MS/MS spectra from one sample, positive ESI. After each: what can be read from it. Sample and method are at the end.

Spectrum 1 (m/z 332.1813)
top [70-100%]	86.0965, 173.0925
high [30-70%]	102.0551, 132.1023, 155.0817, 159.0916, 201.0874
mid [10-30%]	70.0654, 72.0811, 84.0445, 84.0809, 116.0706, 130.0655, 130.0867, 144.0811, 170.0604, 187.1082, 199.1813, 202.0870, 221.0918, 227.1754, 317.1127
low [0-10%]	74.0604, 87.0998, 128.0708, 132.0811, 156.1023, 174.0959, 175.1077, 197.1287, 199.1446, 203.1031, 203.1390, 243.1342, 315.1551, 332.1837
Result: Ion C14H26N3O6+, likely [M+H]+ of C14H25N3O6; structure open. Confidence 0.95. RT 1.0 min.
Peaks: 70.0654: C4H8N+; 72.0811: C4H10N+; 74.0604: C3H8NO+; 84.0445: C4H6NO+; 84.0809: C5H10N+; 86.0965: C5H12N+; 102.0551: C4H8NO2+; 116.0706: C5H10NO2+; 128.0708: C6H10NO2+; 130.0655: C9H8N+; 130.0867: C6H12NO2+; 132.0811: C9H10N+; 132.1023: C6H14NO2+; 144.0811: C10H10N+; 155.0817: C7H11N2O2+; 156.1023: C8H14NO2+; 159.0916: C10H11N2+; 170.0604: C11H8NO+; 173.0925: C7H13N2O3+; 175.1077: C7H15N2O3+; 187.1082: C8H15N2O3+; 197.1287: C10H17N2O2+; 199.1446: C10H19N2O2+; 199.1813: C11H23N2O+; 201.0874: C8H13N2O4+; 202.0870: C12H12NO2+; 203.1031: C8H15N2O4+; 203.1390: C9H19N2O3+; 221.0918: C11H13N2O3+; 227.1754: C12H23N2O2+; 243.1342: C11H19N2O4+ loss of C3H7NO2; 315.1551: C14H23N2O6+ loss of NH3; 332.1837: C14H26N3O6+ precursor

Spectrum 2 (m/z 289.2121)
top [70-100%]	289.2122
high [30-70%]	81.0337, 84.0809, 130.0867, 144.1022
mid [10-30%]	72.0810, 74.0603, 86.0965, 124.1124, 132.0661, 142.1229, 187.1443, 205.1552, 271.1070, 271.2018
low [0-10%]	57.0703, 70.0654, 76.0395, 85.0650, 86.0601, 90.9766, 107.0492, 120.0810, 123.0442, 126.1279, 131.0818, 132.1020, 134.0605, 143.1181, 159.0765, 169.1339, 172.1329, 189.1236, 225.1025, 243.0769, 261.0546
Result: Ion C14H29N2O4+, likely [M+H]+ of C14H28N2O4; structure open. Confidence 0.90. RT 1.1 min.
Peaks: 57.0703: C4H9+; 70.0654: C4H8N+; 72.0810: C4H10N+; 74.0603: C3H8NO+; 76.0395: C2H6NO2+; 81.0337: C5H5O+; 84.0809: C5H10N+; 85.0650: C5H9O+; 86.0601: C4H8NO+; 86.0965: C5H12N+; 107.0492: C7H7O+; 120.0810: C8H10N+; 123.0442: C7H7O2+; 124.1124: C8H14N+; 126.1279: C8H16N+; 130.0867: C6H12NO2+; 131.0818: C5H11N2O2+; 132.0661: C5H10NO3+; 132.1020: C6H14NO2+; 134.0605: C8H8NO+; 142.1229: C8H16NO+; 143.1181: C7H15N2O+; 144.1022: C7H14NO2+; 159.0765: C6H11N2O3+; 169.1339: C9H17N2O+; 172.1329: C9H18NO2+; 187.1443: C9H19N2O2+; 189.1236: C8H17N2O3+; 205.1552: C9H21N2O3+ loss of C5H8O; 271.2018: C14H27N2O3+ loss of H2O; 289.2122: C14H29N2O4+ precursor

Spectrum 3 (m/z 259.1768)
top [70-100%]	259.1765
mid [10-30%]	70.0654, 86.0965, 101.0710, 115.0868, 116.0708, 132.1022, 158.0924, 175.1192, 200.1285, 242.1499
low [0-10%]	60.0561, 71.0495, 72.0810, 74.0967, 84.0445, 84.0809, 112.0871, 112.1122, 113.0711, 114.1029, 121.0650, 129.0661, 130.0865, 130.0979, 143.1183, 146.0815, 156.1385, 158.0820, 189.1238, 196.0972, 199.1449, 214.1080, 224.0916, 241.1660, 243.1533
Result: Ion C11H23N4O3+, likely [M+H]+ of C11H22N4O3; structure open. Likely class: Carboxylic acids and derivatives. Confidence 0.92. RT 0.8 min.
Peaks: 70.0654: C4H8N+; 71.0495: C4H7O+; 72.0810: C4H10N+; 74.0967: C4H12N+; 84.0445: C4H6NO+; 84.0809: C5H10N+; 86.0965: C5H12N+; 101.0710: C4H9N2O+; 112.0871: C5H10N3+; 112.1122: C7H14N+; 113.0711: C5H9N2O+; 114.1029: C5H12N3+; 115.0868: C5H11N2O+; 116.0708: C5H10NO2+; 121.0650: C8H9O+; 129.0661: C5H9N2O2+; 130.0865: C6H12NO2+; 130.0979: C5H12N3O+; 132.1022: C6H14NO2+; 143.1183: C7H15N2O+; 146.0815: C6H12NO3+; 156.1385: C9H18NO+; 158.0820: C7H12NO3+; 158.0924: C6H12N3O2+; 175.1192: C6H15N4O2+ loss of C5H8O; 189.1238: C8H17N2O3+ loss of C3H6N2; 199.1449: C10H19N2O2+ loss of CH4N2O; 200.1285: C10H18NO3+ loss of CH5N3; 241.1660: C11H21N4O2+ loss of H2O; 242.1499: C11H20N3O3+ loss of NH3; 259.1765: C11H23N4O3+ precursor

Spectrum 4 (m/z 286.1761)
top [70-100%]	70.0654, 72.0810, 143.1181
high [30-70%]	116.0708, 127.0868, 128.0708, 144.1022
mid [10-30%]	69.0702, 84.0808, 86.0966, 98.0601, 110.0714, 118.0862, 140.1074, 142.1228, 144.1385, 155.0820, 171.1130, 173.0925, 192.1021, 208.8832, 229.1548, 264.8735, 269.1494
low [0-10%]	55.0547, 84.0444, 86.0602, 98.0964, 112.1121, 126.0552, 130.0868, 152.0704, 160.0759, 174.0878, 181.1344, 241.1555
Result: Ion C13H24N3O4+, likely [M+H]+ of C13H23N3O4; structure open. Confidence 0.94. RT 0.9 min.
Peaks: 55.0547: C4H7+; 69.0702: C5H9+; 70.0654: C4H8N+; 72.0810: C4H10N+; 84.0444: C4H6NO+; 84.0808: C5H10N+; 86.0602: C4H8NO+; 86.0966: C5H12N+; 98.0601: C5H8NO+; 98.0964: C6H12N+; 110.0714: C5H8N3+; 112.1121: C7H14N+; 116.0708: C5H10NO2+; 118.0862: C5H12NO2+; 126.0552: C6H8NO2+; 127.0868: C6H11N2O+; 128.0708: C6H10NO2+; 130.0868: C6H12NO2+; 140.1074: C8H14NO+; 142.1228: C8H16NO+; 143.1181: C7H15N2O+; 144.1022: C7H14NO2+; 144.1385: C8H18NO+; 152.0704: C8H10NO2+; 155.0820: C7H11N2O2+; 160.0759: C10H10NO+; 171.1130: C8H15N2O2+; 173.0925: C7H13N2O3+; 174.0878: C6H12N3O3+; 181.1344: C10H17N2O+; 192.1021: C11H14NO2+ loss of C2H10N2O2; 229.1548: C11H21N2O3+ loss of C2H3NO; 241.1555: C12H21N2O3+ loss of CH3NO; 269.1494: C13H21N2O4+ loss of NH3

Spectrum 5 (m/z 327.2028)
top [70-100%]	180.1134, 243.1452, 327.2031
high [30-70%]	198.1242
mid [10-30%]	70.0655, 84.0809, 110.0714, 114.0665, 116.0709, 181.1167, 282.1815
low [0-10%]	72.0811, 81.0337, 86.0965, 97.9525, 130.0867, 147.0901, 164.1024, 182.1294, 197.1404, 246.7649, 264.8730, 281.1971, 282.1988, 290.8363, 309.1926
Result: Tentative composition C15H27N4O4+. Likely class: Carboxylic acids and derivatives. Confidence 0.83. RT 1.3 min.
Peaks: 70.0655: C4H8N+; 72.0811: C4H10N+; 81.0337: C5H5O+; 84.0809: C5H10N+; 86.0965: C5H12N+; 110.0714: C5H8N3+; 114.0665: C4H8N3O+; 116.0709: C5H10NO2+; 130.0867: C6H12NO2+; 164.1024: C5H14N3O3+; 180.1134: C9H14N3O+; 182.1294: C9H16N3O+; 197.1404: C9H17N4O+; 198.1242: C9H16N3O2+; 243.1452: C10H19N4O3+ loss of C5H8O; 281.1971: C14H25N4O2+ loss of CH2O2; 282.1815: C14H24N3O3+ loss of CH3NO; 309.1926: C15H25N4O3+ loss of H2O; 327.2031: C15H27N4O4+ precursor

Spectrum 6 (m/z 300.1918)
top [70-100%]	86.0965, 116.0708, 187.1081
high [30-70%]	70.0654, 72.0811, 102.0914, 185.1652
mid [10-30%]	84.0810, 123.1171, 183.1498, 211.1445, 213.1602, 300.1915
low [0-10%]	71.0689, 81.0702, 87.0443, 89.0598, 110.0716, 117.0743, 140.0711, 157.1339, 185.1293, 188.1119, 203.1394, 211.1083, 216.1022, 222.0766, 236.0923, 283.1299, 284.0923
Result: Ion C14H26N3O4+, likely [M+H]+ of C14H25N3O4; structure open. Confidence 0.97. RT 0.8 min.
Candidates for C14H25N3O4 [M+H]+, with the chance of each: Ile-Pro-Ala, CCC(C)C(N)C(=O)N1CCCC1C(=O)NC(C)C(=O)O: 17%; Leu-Pro-Ala, CC(C)CC(N)C(=O)N1CCCC1C(=O)NC(C)C(=O)O: 3%; other: 80%
Peaks: 70.0654: C4H8N+; 72.0811: C4H10N+; 81.0702: C6H9+; 84.0810: C5H10N+; 86.0965: C5H12N+; 87.0443: C4H7O2+; 102.0914: C5H12NO+; 110.0716: C5H8N3+; 116.0708: C5H10NO2+; 123.1171: C9H15+; 140.0711: C7H10NO2+; 157.1339: C8H17N2O+; 183.1498: C10H19N2O+; 185.1293: C9H17N2O2+; 185.1652: C10H21N2O+; 187.1081: C8H15N2O3+; 203.1394: C9H19N2O3+ loss of C5H7NO; 211.1083: C10H15N2O3+ loss of C4H11NO; 211.1445: C11H19N2O2+ loss of C3H7NO2; 213.1602: C11H21N2O2+ loss of C3H5NO2; 300.1915: C14H26N3O4+ precursor

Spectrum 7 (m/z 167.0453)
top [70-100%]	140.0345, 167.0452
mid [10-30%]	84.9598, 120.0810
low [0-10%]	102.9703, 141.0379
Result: Ion C7H7N2O3+, likely [M+H]+ of C7H6N2O3; structure open. Likely class: Pyridines and derivatives. Confidence 0.98. RT 0.8 min.
Candidates for C7H6N2O3 [M+H]+, with the chance of each: 6-carbamoylpyridine-2-carboxylic acid, NC(=O)c1cccc(C(=O)O)n1: 12%; 2-carbamoylpyridine-4-carboxylic acid, NC(=O)c1cc(C(=O)O)ccn1: 8%; other: 80%
Peaks: 140.0345: C6H6NO3+ loss of HCN; 167.0452: C7H7N2O3+ precursor

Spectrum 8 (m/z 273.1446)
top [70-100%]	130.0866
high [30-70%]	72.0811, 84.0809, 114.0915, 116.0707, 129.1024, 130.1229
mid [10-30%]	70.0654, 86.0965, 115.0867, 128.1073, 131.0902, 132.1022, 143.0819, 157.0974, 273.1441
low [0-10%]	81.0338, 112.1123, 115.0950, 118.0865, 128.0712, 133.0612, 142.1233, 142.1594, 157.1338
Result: Ion C12H21N2O5+, likely [M+H]+ of C12H20N2O5; structure open. Likely class: Carboxylic acids and derivatives. Confidence 0.94. RT 0.8 min.
Peaks: 70.0654: C4H8N+; 72.0811: C4H10N+; 81.0338: C5H5O+; 84.0809: C5H10N+; 86.0965: C5H12N+; 112.1123: C7H14N+; 114.0915: C6H12NO+; 115.0867: C5H11N2O+; 116.0707: C5H10NO2+; 118.0865: C5H12NO2+; 128.0712: C6H10NO2+; 128.1073: C7H14NO+; 129.1024: C6H13N2O+; 130.0866: C6H12NO2+; 130.1229: C7H16NO+; 132.1022: C6H14NO2+; 133.0612: C4H9N2O3+; 142.1233: C8H16NO+; 142.1594: C9H20N+; 143.0819: C6H11N2O2+; 157.0974: C7H13N2O2+; 157.1338: C8H17N2O+; 273.1441: C12H21N2O5+ precursor

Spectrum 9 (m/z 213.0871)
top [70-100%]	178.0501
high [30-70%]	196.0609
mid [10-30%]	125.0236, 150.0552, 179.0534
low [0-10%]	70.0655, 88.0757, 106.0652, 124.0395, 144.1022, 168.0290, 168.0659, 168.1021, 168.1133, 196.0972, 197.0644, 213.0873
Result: Ion C9H13N2O4+, likely [M+NH4]+ of C9H9NO4; structure open. Confidence 0.70. RT 1.0 min.
Peaks: 70.0655: C4H8N+; 88.0757: C4H10NO+; 106.0652: C7H8N+; 124.0395: C6H6NO2+ loss of C3H7NO2; 125.0236: C6H5O3+ loss of C3H8N2O; 150.0552: C8H8NO2+ loss of CH5NO2; 168.0290: C7H6NO4+ loss of C2H7N; 168.0659: C8H10NO3+ loss of CH3NO; 178.0501: C9H8NO3+ loss of H2O + NH3; 196.0609: C9H10NO4+ loss of NH3; 213.0873: C9H13N2O4+ precursor

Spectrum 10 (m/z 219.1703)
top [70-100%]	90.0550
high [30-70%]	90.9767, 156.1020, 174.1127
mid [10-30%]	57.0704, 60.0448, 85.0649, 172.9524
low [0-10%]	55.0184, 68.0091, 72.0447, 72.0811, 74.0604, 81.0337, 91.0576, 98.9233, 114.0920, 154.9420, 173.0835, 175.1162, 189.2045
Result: The ion is C10H23N2O3+. Confidence 1.00. RT 1.4 min.
Peaks: 55.0184: C3H3O+; 57.0704: C4H9+; 60.0448: C2H6NO+; 72.0447: C3H6NO+; 72.0811: C4H10N+; 74.0604: C3H8NO+; 81.0337: C5H5O+; 85.0649: C5H9O+; 90.0550: C3H8NO2+; 114.0920: C6H12NO+; 156.1020: C8H14NO2+ loss of C2H9NO; 174.1127: C8H16NO3+ loss of C2H7N

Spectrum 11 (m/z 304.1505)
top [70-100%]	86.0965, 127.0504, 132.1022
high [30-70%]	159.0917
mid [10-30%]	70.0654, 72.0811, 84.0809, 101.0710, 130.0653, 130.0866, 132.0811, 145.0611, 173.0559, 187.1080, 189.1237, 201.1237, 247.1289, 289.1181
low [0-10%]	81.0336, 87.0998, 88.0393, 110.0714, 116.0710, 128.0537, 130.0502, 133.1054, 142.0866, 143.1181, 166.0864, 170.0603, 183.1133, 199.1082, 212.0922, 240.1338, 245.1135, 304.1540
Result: Ion C12H22N3O6+, likely [M+H]+ of C12H21N3O6; structure open. Confidence 0.98. RT 0.7 min.
Candidates for C12H21N3O6 [M+H]+, with the chance of each: Gly-Asp-Ile, CCC(C)C(NC(=O)C(CC(=O)O)NC(=O)CN)C(=O)O: 15%; Gly-Asp-Leu, CC(C)CC(NC(=O)C(CC(=O)O)NC(=O)CN)C(=O)O: 7%; Asp-Gly-Leu, CC(C)CC(NC(=O)CNC(=O)C(N)CC(=O)O)C(=O)O: 4%; other: 74%
Peaks: 70.0654: C4H8N+; 72.0811: C4H10N+; 81.0336: C5H5O+; 84.0809: C5H10N+; 86.0965: C5H12N+; 88.0393: C3H6NO2+; 101.0710: C4H9N2O+; 110.0714: C5H8N3+; 116.0710: C5H10NO2+; 127.0504: C5H7N2O2+; 130.0502: C5H8NO3+; 130.0653: C9H8N+; 130.0866: C6H12NO2+; 132.0811: C9H10N+; 132.1022: C6H14NO2+; 142.0866: C7H12NO2+; 143.1181: C7H15N2O+; 145.0611: C5H9N2O3+; 159.0917: C10H11N2+; 166.0864: C9H12NO2+; 170.0603: C11H8NO+; 173.0559: C6H9N2O4+; 183.1133: C9H15N2O2+; 187.1080: C8H15N2O3+; 189.1237: C8H17N2O3+; 199.1082: C9H15N2O3+; 201.1237: C9H17N2O3+; 212.0922: C10H14NO4+ loss of C2H8N2O2; 240.1338: C11H18N3O3+ loss of CH2O2 + H2O; 245.1135: C10H17N2O5+ loss of C2H5NO; 247.1289: C10H19N2O5+ loss of C2H3NO; 304.1540: C12H22N3O6+ precursor

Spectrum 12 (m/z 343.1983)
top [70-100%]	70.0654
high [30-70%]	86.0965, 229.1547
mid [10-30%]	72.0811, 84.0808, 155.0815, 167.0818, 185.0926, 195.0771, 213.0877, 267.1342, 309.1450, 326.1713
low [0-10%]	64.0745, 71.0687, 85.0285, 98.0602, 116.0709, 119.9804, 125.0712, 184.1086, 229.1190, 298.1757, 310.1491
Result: Ion C15H27N4O5+, likely [M+H]+ of C15H26N4O5; structure open. Confidence 0.96. RT 1.3 min.
Peaks: 70.0654: C4H8N+; 72.0811: C4H10N+; 84.0808: C5H10N+; 85.0285: C4H5O2+; 86.0965: C5H12N+; 98.0602: C5H8NO+; 116.0709: C5H10NO2+; 125.0712: C6H9N2O+; 155.0815: C7H11N2O2+; 167.0818: C8H11N2O2+; 184.1086: C8H14N3O2+; 185.0926: C8H13N2O3+; 195.0771: C9H11N2O3+; 213.0877: C9H13N2O4+; 229.1190: C10H17N2O4+; 229.1547: C11H21N2O3+; 267.1342: C13H19N2O4+ loss of C2H8N2O; 298.1757: C14H24N3O4+ loss of CH3NO; 326.1713: C15H24N3O5+ loss of NH3

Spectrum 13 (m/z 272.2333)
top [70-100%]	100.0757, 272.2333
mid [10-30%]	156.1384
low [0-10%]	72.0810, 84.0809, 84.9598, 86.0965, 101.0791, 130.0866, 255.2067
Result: Ion C14H30N3O2+, likely [M+H]+ of C14H29N3O2; structure open. Confidence 0.88. RT 1.2 min.
Peaks: 72.0810: C4H10N+; 84.0809: C5H10N+; 86.0965: C5H12N+; 100.0757: C5H10NO+; 130.0866: C6H12NO2+; 156.1384: C9H18NO+; 255.2067: C14H27N2O2+ loss of NH3; 272.2333: C14H30N3O2+ precursor

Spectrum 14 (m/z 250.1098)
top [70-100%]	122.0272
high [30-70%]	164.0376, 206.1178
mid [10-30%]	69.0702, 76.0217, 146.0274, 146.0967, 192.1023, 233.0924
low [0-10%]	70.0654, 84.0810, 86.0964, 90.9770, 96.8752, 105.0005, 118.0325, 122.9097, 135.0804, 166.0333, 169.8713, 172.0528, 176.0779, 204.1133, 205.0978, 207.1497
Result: Ion C10H20NO4S+, likely [M+H]+ of C10H19NO4S; structure open. Likely class: Carboxylic acids and derivatives. Confidence 0.90. RT 1.9 min.
Candidates for C10H19NO4S [M+H]+, with the chance of each: N-acetylfelinine*, CC(=O)NC(CSC(C)(C)CCO)C(=O)O: 16%; CC(=O)NC(CSCCC(C)(C)O)C(=O)O: 4%; other: 80%
Peaks: 69.0702: C5H9+; 70.0654: C4H8N+; 76.0217: C2H6NS+; 84.0810: C5H10N+; 86.0964: C5H12N+; 105.0005: C3H5O2S+; 118.0325: C4H8NOS+; 122.0272: C3H8NO2S+; 135.0804: C9H11O+; 146.0274: C5H8NO2S+; 146.0967: C10H12N+; 164.0376: C5H10NO3S+ loss of C5H10O

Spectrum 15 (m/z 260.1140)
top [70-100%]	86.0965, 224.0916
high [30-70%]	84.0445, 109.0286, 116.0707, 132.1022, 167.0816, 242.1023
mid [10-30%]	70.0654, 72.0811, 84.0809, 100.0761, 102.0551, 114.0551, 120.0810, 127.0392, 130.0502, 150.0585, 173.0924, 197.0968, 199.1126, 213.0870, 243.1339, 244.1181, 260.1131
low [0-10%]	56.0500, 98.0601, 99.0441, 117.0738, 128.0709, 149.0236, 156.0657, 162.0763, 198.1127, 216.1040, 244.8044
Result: Ion C11H18NO6+, likely [M+H]+ of C11H17NO6; structure open. Likely class: Carboxylic acids and derivatives. Confidence 0.94. RT 1.1 min.
Peaks: 56.0500: C3H6N+; 70.0654: C4H8N+; 72.0811: C4H10N+; 84.0445: C4H6NO+; 84.0809: C5H10N+; 86.0965: C5H12N+; 98.0601: C5H8NO+; 99.0441: C5H7O2+; 100.0761: C5H10NO+; 102.0551: C4H8NO2+; 109.0286: C6H5O2+; 114.0551: C5H8NO2+; 116.0707: C5H10NO2+; 120.0810: C8H10N+; 127.0392: C6H7O3+; 128.0709: C6H10NO2+; 130.0502: C5H8NO3+; 132.1022: C6H14NO2+; 149.0236: C8H5O3+; 156.0657: C7H10NO3+; 162.0763: C6H12NO4+ loss of C5H6O2; 198.1127: C10H16NO3+ loss of CH2O3; 224.0916: C11H14NO4+ loss of 2 H2O; 242.1023: C11H16NO5+ loss of H2O; 260.1131: C11H18NO6+ precursor

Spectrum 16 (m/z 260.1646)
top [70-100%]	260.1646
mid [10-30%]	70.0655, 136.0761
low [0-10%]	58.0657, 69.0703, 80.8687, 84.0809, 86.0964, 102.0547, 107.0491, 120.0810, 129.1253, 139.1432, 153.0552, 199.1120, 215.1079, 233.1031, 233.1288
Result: The ion is C16H22NO2+. Confidence 0.97. RT 1.7 min.
Peaks: 58.0657: C3H8N+; 69.0703: C5H9+; 70.0655: C4H8N+; 84.0809: C5H10N+; 86.0964: C5H12N+; 102.0547: C4H8NO2+; 107.0491: C7H7O+; 120.0810: C8H10N+; 136.0761: C8H10NO+; 199.1120: C14H15O+ loss of C2H7NO; 260.1646: C16H22NO2+ precursor

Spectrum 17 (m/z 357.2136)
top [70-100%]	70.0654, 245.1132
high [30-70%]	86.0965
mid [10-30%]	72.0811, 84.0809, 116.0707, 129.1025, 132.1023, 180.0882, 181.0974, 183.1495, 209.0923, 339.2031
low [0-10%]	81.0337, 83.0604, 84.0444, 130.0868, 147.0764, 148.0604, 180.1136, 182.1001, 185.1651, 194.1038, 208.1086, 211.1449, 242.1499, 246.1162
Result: Ion C16H29N4O5+, likely [M+H]+ of C16H28N4O5; structure open. Confidence 0.98. RT 0.9 min.
Peaks: 70.0654: C4H8N+; 72.0811: C4H10N+; 81.0337: C5H5O+; 83.0604: C4H7N2+; 84.0444: C4H6NO+; 84.0809: C5H10N+; 86.0965: C5H12N+; 116.0707: C5H10NO2+; 129.1025: C6H13N2O+; 130.0868: C6H12NO2+; 132.1023: C6H14NO2+; 147.0764: C5H11N2O3+; 148.0604: C5H10NO4+; 180.1136: C9H14N3O+; 181.0974: C9H13N2O2+; 183.1495: C10H19N2O+; 185.1651: C10H21N2O+; 208.1086: C10H14N3O2+; 209.0923: C10H13N2O3+; 211.1449: C11H19N2O2+; 242.1499: C11H20N3O3+; 245.1132: C10H17N2O5+; 339.2031: C16H27N4O4+ loss of H2O

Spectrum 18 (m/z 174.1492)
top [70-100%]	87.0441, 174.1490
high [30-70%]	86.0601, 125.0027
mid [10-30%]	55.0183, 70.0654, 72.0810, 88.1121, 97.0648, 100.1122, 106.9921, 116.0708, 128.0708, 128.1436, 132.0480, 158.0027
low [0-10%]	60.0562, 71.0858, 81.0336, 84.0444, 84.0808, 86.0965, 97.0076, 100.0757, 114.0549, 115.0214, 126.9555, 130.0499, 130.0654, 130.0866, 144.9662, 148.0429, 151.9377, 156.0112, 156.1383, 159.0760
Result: Ion C9H20NO2+, likely [M+H]+ of C9H19NO2; structure open. Confidence 0.93. RT 0.8 min.
Candidates for C9H19NO2 [M+H]+, with the chance of each: 4-(pentylamino)butanoic acid, CCCCCNCCCC(=O)O: 29%; 4-(pentan-2-ylamino)butanoic acid, CCCC(C)NCCCC(=O)O: 4%; 2-methyl-2-(3-methylbutylamino)propanoic acid, CC(C)CCNC(C)(C)C(=O)O: 3%; other: 64%
Peaks: 55.0183: C3H3O+; 70.0654: C4H8N+; 71.0858: C5H11+; 72.0810: C4H10N+; 81.0336: C5H5O+ loss of C4H15NO; 84.0444: C4H6NO+ loss of C5H14O; 84.0808: C5H10N+ loss of C4H10O2; 86.0601: C4H8NO+ loss of C5H12O; 86.0965: C5H12N+ loss of C4H8O2; 87.0441: C4H7O2+ loss of C5H13N; 88.1121: C5H14N+ loss of C4H6O2; 97.0648: C6H9O+ loss of C3H11NO; 100.0757: C5H10NO+ loss of C4H10O; 100.1122: C6H14N+ loss of C3H6O2; 116.0708: C5H10NO2+ loss of C4H10; 128.1436: C8H18N+ loss of CH2O2; 130.0866: C6H12NO2+ loss of C3H8; 156.1383: C9H18NO+ loss of H2O; 174.1490: C9H20NO2+ precursor

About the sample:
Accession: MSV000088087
